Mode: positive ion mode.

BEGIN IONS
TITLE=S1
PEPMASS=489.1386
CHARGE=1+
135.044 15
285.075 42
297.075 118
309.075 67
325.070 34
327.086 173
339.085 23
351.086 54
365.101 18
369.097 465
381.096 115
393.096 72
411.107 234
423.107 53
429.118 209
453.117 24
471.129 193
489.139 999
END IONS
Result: Ion formula C24H25O11+; adduct and structure open. Possibly formed in the source. Elutes at 301 s.
Peak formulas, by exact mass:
285.075: C16H13O5+
297.075: C17H13O5+
309.075: C18H13O5+
325.070: C18H13O6+
327.086: C18H15O6+
351.086: C20H15O6+
369.097: C20H17O7+
381.096: C21H17O7+
393.096: C22H17O7+ (C2H8O4 lost)
411.107: C22H19O8+ (C2H6O3 lost)
423.107: C23H19O8+ (CH6O3 lost)
429.118: C22H21O9+ (C2H4O2 lost)
453.117: C24H21O9+ (2 H2O lost)
471.129: C24H23O10+ (H2O lost)
489.139: C24H25O11+ precursor

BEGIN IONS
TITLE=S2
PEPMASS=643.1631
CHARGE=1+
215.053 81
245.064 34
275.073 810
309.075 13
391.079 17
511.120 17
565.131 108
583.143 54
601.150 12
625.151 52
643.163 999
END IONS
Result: C29H32NaO15+ fits the precursor and fragments; [M+Na]+ of C29H32O15. Structure not assigned. Elutes at 304 s.
Peak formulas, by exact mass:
215.053: C7H12NaO6+
245.064: C8H14NaO7+
275.073: C9H16NaO8+
565.131: C27H26NaO12+ (C2H6O3 lost)
583.143: C27H28NaO13+ (C2H4O2 lost)
625.151: C29H30NaO14+ (H2O lost)
643.163: C29H32NaO15+ precursor

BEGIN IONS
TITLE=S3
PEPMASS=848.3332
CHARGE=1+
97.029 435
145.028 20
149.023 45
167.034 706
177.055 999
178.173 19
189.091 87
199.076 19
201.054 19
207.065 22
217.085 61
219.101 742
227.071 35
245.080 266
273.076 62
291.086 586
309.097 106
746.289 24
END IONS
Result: Likely formula C41H50O18 ([M+NH4]+, ion C41H54NO18+). Likely class: Lignan glycosides. Elutes at 308 s.
Peak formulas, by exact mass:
97.029: C5H5O2+
149.023: C8H5O3+
167.034: C8H7O4+
177.055: C10H9O3+
189.091: C12H13O2+
217.085: C13H13O3+
219.101: C13H15O3+
245.080: C14H13O4+
273.076: C15H13O5+
291.086: C15H15O6+
309.097: C15H17O7+

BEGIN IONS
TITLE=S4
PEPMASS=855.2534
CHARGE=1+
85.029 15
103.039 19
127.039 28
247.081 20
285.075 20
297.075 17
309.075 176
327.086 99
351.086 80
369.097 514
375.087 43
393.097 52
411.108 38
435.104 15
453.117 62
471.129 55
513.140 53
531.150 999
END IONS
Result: Likely formula C38H46O22 ([M+H]+, ion C38H47O22+). Elutes at 309 s.
Peak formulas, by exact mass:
309.075: C18H13O5+
327.086: C18H15O6+
351.086: C20H15O6+
369.097: C20H17O7+
375.087: C22H15O6+
393.097: C22H17O7+
453.117: C24H21O9+
471.129: C24H23O10+
513.140: C26H25O11+
531.150: C26H27O12+

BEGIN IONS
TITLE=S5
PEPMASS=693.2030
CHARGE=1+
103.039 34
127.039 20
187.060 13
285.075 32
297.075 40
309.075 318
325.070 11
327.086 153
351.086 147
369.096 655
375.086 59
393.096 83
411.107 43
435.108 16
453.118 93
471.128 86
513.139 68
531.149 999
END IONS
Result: Likely formula C32H36O17 ([M+H]+, ion C32H37O17+). Elutes at 316 s.
Peak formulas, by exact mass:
297.075: C17H13O5+
309.075: C18H13O5+
327.086: C18H15O6+
351.086: C20H15O6+
369.096: C20H17O7+
375.086: C22H15O6+
393.096: C22H17O7+
411.107: C22H19O8+
453.118: C24H21O9+
471.128: C24H23O10+
513.139: C26H25O11+
531.149: C26H27O12+

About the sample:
Organism: Beta vulgaris
Mass spectrometer: Orbitrap Fusion
Run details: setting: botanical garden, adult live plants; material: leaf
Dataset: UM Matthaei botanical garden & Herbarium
